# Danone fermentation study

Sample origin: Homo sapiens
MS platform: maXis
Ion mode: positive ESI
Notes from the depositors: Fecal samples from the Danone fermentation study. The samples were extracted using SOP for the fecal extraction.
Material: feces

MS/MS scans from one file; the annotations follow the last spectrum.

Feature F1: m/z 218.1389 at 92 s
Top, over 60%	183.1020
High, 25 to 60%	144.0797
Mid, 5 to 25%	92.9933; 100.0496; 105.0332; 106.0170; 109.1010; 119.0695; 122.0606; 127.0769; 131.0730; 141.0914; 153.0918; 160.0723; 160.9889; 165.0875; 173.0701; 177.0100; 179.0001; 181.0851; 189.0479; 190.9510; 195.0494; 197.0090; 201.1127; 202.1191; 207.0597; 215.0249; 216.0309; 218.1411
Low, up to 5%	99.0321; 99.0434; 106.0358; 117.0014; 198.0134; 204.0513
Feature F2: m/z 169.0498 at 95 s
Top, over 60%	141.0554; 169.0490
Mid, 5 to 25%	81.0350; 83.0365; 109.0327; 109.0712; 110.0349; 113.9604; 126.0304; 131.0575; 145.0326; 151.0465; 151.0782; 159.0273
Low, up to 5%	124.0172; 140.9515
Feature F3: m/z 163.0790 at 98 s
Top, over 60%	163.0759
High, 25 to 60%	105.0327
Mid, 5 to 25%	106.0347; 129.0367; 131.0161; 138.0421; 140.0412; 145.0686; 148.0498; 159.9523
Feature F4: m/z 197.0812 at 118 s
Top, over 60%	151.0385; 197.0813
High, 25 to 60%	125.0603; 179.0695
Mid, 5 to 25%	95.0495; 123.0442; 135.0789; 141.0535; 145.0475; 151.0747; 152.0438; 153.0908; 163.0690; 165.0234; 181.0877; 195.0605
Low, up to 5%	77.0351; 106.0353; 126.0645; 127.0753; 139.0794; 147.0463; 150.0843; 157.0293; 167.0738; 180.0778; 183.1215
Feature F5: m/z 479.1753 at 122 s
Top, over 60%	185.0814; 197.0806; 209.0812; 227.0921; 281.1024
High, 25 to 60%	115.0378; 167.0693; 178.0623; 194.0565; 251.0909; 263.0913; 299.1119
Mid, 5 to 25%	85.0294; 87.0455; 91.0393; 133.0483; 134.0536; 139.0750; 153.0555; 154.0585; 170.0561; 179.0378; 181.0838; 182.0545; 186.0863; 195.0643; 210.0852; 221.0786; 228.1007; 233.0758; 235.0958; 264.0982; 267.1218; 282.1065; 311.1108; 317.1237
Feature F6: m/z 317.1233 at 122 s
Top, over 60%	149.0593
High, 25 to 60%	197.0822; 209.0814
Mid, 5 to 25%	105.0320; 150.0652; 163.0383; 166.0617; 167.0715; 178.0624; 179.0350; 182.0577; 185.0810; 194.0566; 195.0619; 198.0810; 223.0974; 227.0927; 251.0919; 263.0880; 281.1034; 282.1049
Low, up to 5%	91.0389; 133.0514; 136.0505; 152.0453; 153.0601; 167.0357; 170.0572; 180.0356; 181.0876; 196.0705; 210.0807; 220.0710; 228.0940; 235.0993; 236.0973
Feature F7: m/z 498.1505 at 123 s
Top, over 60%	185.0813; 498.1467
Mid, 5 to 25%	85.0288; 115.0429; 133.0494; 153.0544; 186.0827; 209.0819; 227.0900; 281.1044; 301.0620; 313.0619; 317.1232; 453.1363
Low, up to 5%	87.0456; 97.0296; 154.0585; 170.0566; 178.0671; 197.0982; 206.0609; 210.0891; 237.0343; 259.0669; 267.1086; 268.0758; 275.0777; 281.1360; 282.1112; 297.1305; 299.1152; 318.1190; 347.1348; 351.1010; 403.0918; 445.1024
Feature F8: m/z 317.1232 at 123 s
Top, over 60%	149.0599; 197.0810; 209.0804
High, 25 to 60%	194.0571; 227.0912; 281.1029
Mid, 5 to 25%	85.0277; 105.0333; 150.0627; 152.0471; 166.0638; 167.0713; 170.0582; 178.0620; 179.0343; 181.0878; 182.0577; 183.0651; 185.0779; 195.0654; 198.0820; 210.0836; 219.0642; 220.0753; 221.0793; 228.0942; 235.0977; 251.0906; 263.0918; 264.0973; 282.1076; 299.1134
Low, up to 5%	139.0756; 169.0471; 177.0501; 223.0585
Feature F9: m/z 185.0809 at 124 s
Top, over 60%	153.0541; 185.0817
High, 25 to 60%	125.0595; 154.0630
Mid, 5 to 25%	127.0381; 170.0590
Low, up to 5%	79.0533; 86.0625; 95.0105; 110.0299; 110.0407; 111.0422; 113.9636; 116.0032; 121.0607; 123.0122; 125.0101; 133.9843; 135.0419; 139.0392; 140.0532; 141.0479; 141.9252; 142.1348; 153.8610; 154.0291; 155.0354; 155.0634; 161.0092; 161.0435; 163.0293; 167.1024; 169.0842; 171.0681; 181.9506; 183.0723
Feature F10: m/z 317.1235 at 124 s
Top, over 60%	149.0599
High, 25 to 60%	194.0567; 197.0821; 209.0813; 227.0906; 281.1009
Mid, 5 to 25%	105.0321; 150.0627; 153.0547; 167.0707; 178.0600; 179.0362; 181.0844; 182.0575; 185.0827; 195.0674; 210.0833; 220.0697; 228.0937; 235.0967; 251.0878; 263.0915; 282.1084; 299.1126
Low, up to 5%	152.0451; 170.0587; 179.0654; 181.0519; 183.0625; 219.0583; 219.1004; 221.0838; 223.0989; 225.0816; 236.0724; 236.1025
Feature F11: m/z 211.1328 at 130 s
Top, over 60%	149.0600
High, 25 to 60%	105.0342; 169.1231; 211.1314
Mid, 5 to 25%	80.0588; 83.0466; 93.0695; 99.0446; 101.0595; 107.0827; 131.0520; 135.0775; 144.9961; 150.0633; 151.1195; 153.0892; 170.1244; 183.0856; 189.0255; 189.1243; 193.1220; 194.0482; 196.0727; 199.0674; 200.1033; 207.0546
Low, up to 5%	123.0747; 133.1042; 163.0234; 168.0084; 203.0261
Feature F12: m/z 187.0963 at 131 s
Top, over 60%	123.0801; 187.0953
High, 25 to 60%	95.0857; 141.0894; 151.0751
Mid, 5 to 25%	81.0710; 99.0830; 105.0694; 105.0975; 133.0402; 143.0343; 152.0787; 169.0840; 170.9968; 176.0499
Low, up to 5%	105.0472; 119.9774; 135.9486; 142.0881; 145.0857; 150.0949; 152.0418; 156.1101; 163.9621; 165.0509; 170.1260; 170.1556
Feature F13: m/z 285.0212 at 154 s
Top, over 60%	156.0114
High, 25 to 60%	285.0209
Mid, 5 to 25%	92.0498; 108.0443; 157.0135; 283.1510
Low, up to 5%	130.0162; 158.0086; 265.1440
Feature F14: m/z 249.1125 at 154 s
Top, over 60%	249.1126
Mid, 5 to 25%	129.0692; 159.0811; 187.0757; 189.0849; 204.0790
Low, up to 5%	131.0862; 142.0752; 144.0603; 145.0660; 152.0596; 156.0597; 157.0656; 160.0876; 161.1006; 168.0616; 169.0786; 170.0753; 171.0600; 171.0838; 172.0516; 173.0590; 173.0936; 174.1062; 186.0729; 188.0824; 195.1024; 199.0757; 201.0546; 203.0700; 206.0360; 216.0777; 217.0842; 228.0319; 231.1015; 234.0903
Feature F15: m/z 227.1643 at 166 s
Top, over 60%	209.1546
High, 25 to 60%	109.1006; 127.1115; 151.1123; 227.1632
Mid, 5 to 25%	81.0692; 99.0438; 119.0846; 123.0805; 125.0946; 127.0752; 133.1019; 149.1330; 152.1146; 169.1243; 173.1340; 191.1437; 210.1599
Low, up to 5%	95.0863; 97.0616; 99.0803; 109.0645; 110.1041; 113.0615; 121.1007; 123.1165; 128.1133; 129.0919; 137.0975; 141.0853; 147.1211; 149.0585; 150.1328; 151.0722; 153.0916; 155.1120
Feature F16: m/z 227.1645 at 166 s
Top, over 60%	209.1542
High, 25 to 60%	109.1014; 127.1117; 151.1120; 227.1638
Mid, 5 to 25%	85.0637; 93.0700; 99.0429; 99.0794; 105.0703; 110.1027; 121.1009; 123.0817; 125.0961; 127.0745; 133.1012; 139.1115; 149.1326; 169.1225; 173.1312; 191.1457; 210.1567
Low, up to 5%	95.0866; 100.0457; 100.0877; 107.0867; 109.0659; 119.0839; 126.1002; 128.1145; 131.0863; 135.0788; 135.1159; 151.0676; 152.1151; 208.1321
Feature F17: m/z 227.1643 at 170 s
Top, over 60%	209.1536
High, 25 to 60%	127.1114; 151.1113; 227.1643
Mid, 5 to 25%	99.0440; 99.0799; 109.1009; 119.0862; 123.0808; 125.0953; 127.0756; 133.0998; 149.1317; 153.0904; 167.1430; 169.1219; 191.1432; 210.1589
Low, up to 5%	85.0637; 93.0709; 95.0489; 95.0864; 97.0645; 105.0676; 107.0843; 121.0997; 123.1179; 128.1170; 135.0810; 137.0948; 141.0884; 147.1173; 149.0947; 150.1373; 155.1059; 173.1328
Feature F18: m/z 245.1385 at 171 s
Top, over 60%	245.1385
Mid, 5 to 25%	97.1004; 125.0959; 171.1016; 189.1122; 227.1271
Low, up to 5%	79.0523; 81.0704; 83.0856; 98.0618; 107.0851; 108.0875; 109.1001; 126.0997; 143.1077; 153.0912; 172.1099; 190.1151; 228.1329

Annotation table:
F1 (218.1389): Composition C10H20NO4+; not identified further.
Annotated peaks: 218.1411 C10H20NO4+ (precursor) | 201.1127 C10H17O4+ loss of NH3 | 183.1020 C10H15O3+ loss of H2O + NH3 | 153.0918 C9H13O2+ loss of CH7NO2 | 141.0914 C8H13O2+ loss of C2H7NO2 | 122.0606 C7H8NO+ loss of C3H12O3 | 119.0695 C5H11O3+ loss of C5H9NO | 109.1010 C8H13+ | 105.0332 C7H5O+ | 99.0434 C5H7O2+
F2 (169.0498): Likely formula C8H8O4 ([M+H]+, ion C8H9O4+).
Annotated peaks: 169.0490 C8H9O4+ (precursor) | 141.0554 C7H9O3+ loss of CO | 126.0304 C6H6O3+•
Structure candidates for C8H8O4 [M+H]+, most likely first: 2,6-Dimethoxyquinone, COC1=CC(=O)C=C(OC)C1=O: 12% | none of these: 88%
F3 (163.0790): Unassigned.
F4 (197.0812): Likely formula C10H12O4 ([M+H]+, ion C10H13O4+).
Annotated peaks: 197.0813 C10H13O4+ (precursor) | 179.0695 C10H11O3+ loss of H2O | 153.0908 C9H13O2+ loss of CO2 | 151.0747 C9H11O2+ loss of CH2O2 | 151.0385 C8H7O3+ loss of C2H6O | 125.0603 C7H9O2+ loss of C3H4O2 | 123.0442 C7H7O2+ loss of C3H6O2 | 95.0495 C6H7O+
Structure candidates for C10H12O4 [M+H]+, most likely first: beta-Hydroxypropiovanillone, COc1cc(C(=O)CCO)ccc1O: 34% | Ethyl vanillate, CCOC(=O)c1ccc(O)c(OC)c1: 7% | 2,4'-dihydroxy-3'-methoxypropiophenone, COc1cc(C(=O)C(C)O)ccc1O: 3% | none of these: 56%
F5 (479.1753): [M+H]+ of C20H30O13. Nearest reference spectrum Kelampayoside A, COc1cc(OC2OC(COC3OCC(O)(CO)C3O)C(O)C(O)C2O)cc(OC)c1OC; the fit is partial, so an isomer is as likely. Compound class: Organooxygen compounds.
Annotated peaks: 299.1119 C14H19O7+ | 281.1024 C14H17O6+ | 263.0913 C14H15O5+ | 251.0909 C13H15O5+ | 227.0921 C11H15O5+ | 209.0812 C11H13O4+ | 197.0806 C10H13O4+ | 195.0643 C10H11O4+ | 194.0565 C10H10O4+• | 185.0814 C9H13O4+ | 178.0623 C10H10O3+• | 167.0693 C9H11O3+ | 153.0555 C8H9O3+ | 139.0750 C8H11O2+
F6 (317.1233): Composition C14H21O8+; not identified further. May be an in-source fragment. (p = 0.98).
Annotated peaks: 251.0919 C13H15O5+ loss of CH6O3 | 223.0974 C12H15O4+ loss of C2H6O4 | 209.0814 C11H13O4+ | 194.0566 C10H10O4+• | 185.0810 C9H13O4+ | 182.0577 C9H10O4+• | 163.0383 C9H7O3+ | 149.0593 C9H9O2+ | 91.0389 C3H7O3+
F7 (498.1505): Not annotated.
F8 (317.1232): Composition C14H21O8+; not identified further. May be an in-source fragment.
Annotated peaks: 299.1134 C14H19O7+ loss of H2O | 281.1029 C14H17O6+ loss of 2 H2O | 263.0918 C14H15O5+ loss of 3 H2O | 251.0906 C13H15O5+ loss of CH6O3 | 227.0912 C11H15O5+ loss of C3H6O3 | 219.0642 C12H11O4+ loss of C2H10O4 | 209.0804 C11H13O4+ | 197.0810 C10H13O4+ | 195.0654 C10H11O4+ | 194.0571 C10H10O4+• | 183.0651 C9H11O4+ | 182.0577 C9H10O4+• | 178.0620 C10H10O3+• | 149.0599 C9H9O2+ | 139.0756 C8H11O2+ | 105.0333 C7H5O+ | 85.0277 C4H5O2+
F9 (185.0809): Composition C9H13O4+; not identified further. Class: Phenols. May be an in-source fragment.
Annotated peaks: 185.0817 C9H13O4+ (precursor) | 154.0630 C8H10O3+• | 153.0541 C8H9O3+ loss of CH4O | 139.0392 C7H7O3+ loss of C2H6O | 127.0381 C6H7O3+ loss of C3H6O | 125.0595 C7H9O2+ loss of C2H4O2
F10 (317.1235): Composition C14H21O8+; not identified further. May be an in-source fragment.
Annotated peaks: 299.1126 C14H19O7+ loss of H2O | 281.1009 C14H17O6+ loss of 2 H2O | 263.0915 C14H15O5+ loss of 3 H2O | 235.0967 C13H15O4+ loss of CH6O4 | 227.0906 C11H15O5+ loss of C3H6O3 | 209.0813 C11H13O4+ | 194.0567 C10H10O4+• | 182.0575 C9H10O4+• | 167.0707 C9H11O3+ | 153.0547 C8H9O3+ | 149.0599 C9H9O2+
F11 (211.1328): Composition C12H19O3+; not identified further. (p = 0.99).
Annotated peaks: 211.1314 C12H19O3+ (precursor) | 193.1220 C12H17O2+ loss of H2O | 169.1231 C10H17O2+ loss of C2H2O | 149.0600 C9H9O2+ loss of C3H10O | 105.0342 C7H5O+ | 101.0595 C5H9O2+ | 99.0446 C5H7O2+ | 93.0695 C7H9+
Structure candidates for C12H18O3 [M+H]+, most likely first: 3-[(E)-oct-1-enyl]oxolane-2,5-dione, CCCCCCC=CC1CC(=O)OC1=O: 10% | 3-octylideneoxolane-2,5-dione, CCCCCCCC=C1CC(=O)OC1=O: 4% | CC(=O)C=CC1C2(C)CC(O)CC1(C)O2: 3% | none of these: 83%
F12 (187.0963): Likely formula C9H14O4 ([M+H]+, ion C9H15O4+).
Annotated peaks: 187.0953 C9H15O4+ (precursor) | 151.0751 C9H11O2+ loss of 2 H2O | 145.0857 C7H13O3+ loss of C2H2O | 143.0343 C6H7O4+ loss of C3H8 | 123.0801 C8H11O+ loss of CH2O2 + H2O | 105.0694 C8H9+ loss of CH6O4 | 95.0857 C7H11+ loss of C2H4O4
Structure candidates for C9H14O4 [M+H]+, most likely first: 3-(7-oxooxepan-2-yl)propanoic acid, O=C(O)CCC1CCCCC(=O)O1: 6% | none of these: 94%
F13 (285.0212): Neutral formula C10H9ClN4O2S ([M+H]+); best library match Sulfachloropyridazine, SMILES Nc1ccc(S(=O)(=O)Nc2ccc(Cl)nn2)cc1. Ambiguous: Sulfaclozine (Nc1ccc(S(=O)(=O)Nc2cncc(Cl)n2)cc1) fits too. Class: Benzenoids / Benzene and substituted derivatives.
Annotated peaks: 285.0209 C10H10ClN4O2S+ (precursor) | 156.0114 C6H6NO2S+ | 130.0162 C4H5ClN3+ | 108.0443 C6H6NO+ | 92.0498 C6H6N+
F14 (249.1125): Composition C14H17O4+; not identified further.
Annotated peaks: 249.1126 C14H17O4+ (precursor) | 231.1015 C14H15O3+ loss of H2O | 216.0777 C13H12O3+• | 204.0790 C12H12O3+• | 203.0700 C12H11O3+ loss of C2H6O | 201.0546 C12H9O3+ loss of C2H8O | 199.0757 C13H11O2+ loss of CH6O2 | 195.1024 C11H15O3+ loss of C3H2O | 188.0824 C12H12O2+• | 187.0757 C12H11O2+ loss of C2H6O2 | 173.0590 C11H9O2+ loss of C3H8O2 | 172.0516 C11H8O2+• | 159.0811 C11H11O+ loss of C3H6O3 | 157.0656 C11H9O+ loss of C3H8O3 | 131.0862 C10H11+ | 129.0692 C10H9+
F15 (227.1643): Composition C13H23O3+; not identified further.
Annotated peaks: 227.1632 C13H23O3+ (precursor) | 209.1546 C13H21O2+ loss of H2O | 191.1437 C13H19O+ loss of 2 H2O | 153.0916 C9H13O2+ loss of C4H10O | 151.1123 C10H15O+ loss of C3H8O2 | 149.1330 C11H17+ loss of C2H6O3 | 133.1019 C10H13+ loss of C3H10O3 | 127.1115 C8H15O+ | 127.0752 C7H11O2+ | 123.1165 C9H15+ | 123.0805 C8H11O+ | 119.0846 C9H11+ | 109.1006 C8H13+ | 109.0645 C7H9O+ | 99.0803 C6H11O+ | 99.0438 C5H7O2+ | 95.0863 C7H11+ | 81.0692 C6H9+
F16 (227.1645): Likely formula C13H22O3 ([M+H]+, ion C13H23O3+).
Annotated peaks: 227.1638 C13H23O3+ (precursor) | 209.1542 C13H21O2+ loss of H2O | 169.1225 C10H17O2+ loss of C3H6O | 151.1120 C10H15O+ loss of C3H8O2 | 149.1326 C11H17+ loss of C2H6O3 | 139.1115 C9H15O+ loss of C4H8O2 | 133.1012 C10H13+ loss of C3H10O3 | 131.0863 C10H11+ loss of C3H12O3 | 127.1117 C8H15O+ | 127.0745 C7H11O2+ | 125.0961 C8H13O+ | 121.1009 C9H13+ | 109.1014 C8H13+ | 105.0703 C8H9+ | 93.0700 C7H9+
Structure candidates for C13H22O3 [M+H]+, most likely first: 6,6-dimethyl-2,5,10-undecanetrione, CC(=O)CCCC(C)(C)C(=O)CCC(C)=O: 19% | none of these: 81%
F17 (227.1643): Likely formula C13H22O3 ([M+H]+, ion C13H23O3+).
Annotated peaks: 227.1643 C13H23O3+ (precursor) | 209.1536 C13H21O2+ loss of H2O | 191.1432 C13H19O+ loss of 2 H2O | 173.1328 C13H17+ loss of 3 H2O | 169.1219 C10H17O2+ loss of C3H6O | 167.1430 C11H19O+ loss of C2H4O2 | 153.0904 C9H13O2+ loss of C4H10O | 151.1113 C10H15O+ loss of C3H8O2 | 149.1317 C11H17+ loss of C2H6O3 | 147.1173 C11H15+ loss of C2H8O3 | 127.1114 C8H15O+ | 127.0756 C7H11O2+ | 125.0953 C8H13O+ | 123.0808 C8H11O+ | 119.0862 C9H11+ | 109.1009 C8H13+ | 99.0799 C6H11O+ | 99.0440 C5H7O2+
Structure candidates for C13H22O3 [M+H]+, most likely first: 6,6-dimethyl-2,5,10-undecanetrione, CC(=O)CCCC(C)(C)C(=O)CCC(C)=O: 19% | none of these: 81%
F18 (245.1385): Composition C12H21O5+; not identified further. (p = 0.96).
Annotated peaks: 245.1385 C12H21O5+ (precursor) | 227.1271 C12H19O4+ loss of H2O | 189.1122 C9H17O4+ loss of C3H4O | 171.1016 C9H15O3+ loss of C3H6O2 | 153.0912 C9H13O2+ loss of C3H8O3 | 125.0959 C8H13O+ | 107.0851 C8H11+ | 97.1004 C7H13+ | 83.0856 C6H11+ | 81.0704 C6H9+
